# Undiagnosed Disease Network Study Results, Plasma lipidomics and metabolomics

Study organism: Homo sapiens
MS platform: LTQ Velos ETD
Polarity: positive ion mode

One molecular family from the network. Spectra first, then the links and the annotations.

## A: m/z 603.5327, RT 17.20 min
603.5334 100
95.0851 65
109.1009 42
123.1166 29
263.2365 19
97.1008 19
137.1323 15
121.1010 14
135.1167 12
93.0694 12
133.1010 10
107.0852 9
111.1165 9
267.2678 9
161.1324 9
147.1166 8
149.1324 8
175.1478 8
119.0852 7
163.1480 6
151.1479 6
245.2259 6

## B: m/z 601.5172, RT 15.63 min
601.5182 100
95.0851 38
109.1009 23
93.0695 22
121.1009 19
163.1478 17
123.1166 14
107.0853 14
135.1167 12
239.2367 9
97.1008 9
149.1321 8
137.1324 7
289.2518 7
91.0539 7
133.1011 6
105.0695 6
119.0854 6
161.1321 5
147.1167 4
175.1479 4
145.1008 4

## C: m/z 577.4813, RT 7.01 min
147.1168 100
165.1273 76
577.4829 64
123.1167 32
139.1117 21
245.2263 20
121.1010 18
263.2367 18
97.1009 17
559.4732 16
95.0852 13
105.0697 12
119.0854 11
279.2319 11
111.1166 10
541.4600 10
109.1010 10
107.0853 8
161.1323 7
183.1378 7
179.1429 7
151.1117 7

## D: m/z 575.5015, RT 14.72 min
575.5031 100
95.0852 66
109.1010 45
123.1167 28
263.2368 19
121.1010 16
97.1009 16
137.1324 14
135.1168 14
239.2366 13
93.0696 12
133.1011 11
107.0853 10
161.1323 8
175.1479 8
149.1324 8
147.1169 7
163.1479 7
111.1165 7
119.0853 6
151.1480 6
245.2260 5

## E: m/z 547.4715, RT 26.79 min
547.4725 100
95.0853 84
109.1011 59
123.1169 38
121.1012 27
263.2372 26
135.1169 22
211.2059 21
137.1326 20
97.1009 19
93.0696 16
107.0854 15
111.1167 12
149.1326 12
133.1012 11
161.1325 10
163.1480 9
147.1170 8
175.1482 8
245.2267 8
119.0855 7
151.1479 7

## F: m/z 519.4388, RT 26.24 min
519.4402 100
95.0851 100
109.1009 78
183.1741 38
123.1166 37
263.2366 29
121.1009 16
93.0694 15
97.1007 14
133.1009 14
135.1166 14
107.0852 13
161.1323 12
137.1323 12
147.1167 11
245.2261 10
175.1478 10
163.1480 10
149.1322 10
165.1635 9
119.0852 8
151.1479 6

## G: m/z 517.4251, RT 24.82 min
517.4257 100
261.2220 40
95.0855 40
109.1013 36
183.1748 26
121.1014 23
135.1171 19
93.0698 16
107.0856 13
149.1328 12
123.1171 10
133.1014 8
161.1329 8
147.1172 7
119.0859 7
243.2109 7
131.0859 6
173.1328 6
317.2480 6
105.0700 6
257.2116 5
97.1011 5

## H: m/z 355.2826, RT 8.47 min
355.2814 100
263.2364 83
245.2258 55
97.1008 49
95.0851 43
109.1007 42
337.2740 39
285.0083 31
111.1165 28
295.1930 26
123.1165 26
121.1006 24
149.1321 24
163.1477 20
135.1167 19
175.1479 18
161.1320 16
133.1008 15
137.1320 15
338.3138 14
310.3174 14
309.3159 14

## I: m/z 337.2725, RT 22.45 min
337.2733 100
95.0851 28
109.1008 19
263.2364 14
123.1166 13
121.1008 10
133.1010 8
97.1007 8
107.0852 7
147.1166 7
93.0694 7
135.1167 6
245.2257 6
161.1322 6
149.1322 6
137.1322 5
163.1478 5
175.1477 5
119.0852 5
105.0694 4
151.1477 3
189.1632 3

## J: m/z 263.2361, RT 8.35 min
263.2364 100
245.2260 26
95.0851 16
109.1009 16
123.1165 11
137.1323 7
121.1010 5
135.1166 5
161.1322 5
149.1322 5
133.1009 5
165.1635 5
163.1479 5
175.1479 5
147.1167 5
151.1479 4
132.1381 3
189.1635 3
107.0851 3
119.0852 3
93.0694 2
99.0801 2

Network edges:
A vs D: delta m/z 28.0312, +C2H4
A vs E: delta m/z 56.0612, +C4H8
A vs I: delta m/z 266.2602, +C18H34O
B vs D: delta m/z 26.0157, +C2H2
E vs F: delta m/z 28.0327, +C2H4
C vs E: delta m/z 30.0098, +CH2O
I vs J: delta m/z 74.0364, +C3H6O2
H vs I: delta m/z 18.0101, +H2O
F vs G: delta m/z 2.0137, +H2

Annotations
A: Likely formula C39H72O5 ([M+H-H2O]+, ion C39H71O4+). Likely class: Glycerolipids.
D: The ion is C37H67O4+. Likely class: Glycerolipids.
E: The ion is C35H63O4+. Likely class: Glycerolipids.
I: The ion is C21H37O3+.
B: Likely formula C39H70O5 ([M+H-H2O]+, ion C39H69O4+). Likely class: Glycerolipids.
F: The ion is C33H59O4+. Likely class: Glycerolipids.
C: Level 4: C36H64O5 | [M+H]+.
J: The ion is C18H31O+. Likely class: Fatty Acyls.
H: C21H38O4, [M+H]+: MG 18:2 or an isomer (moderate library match). Class: monoacylglycerol.
G: The ion is C33H57O4+. Likely class: Glycerolipids.
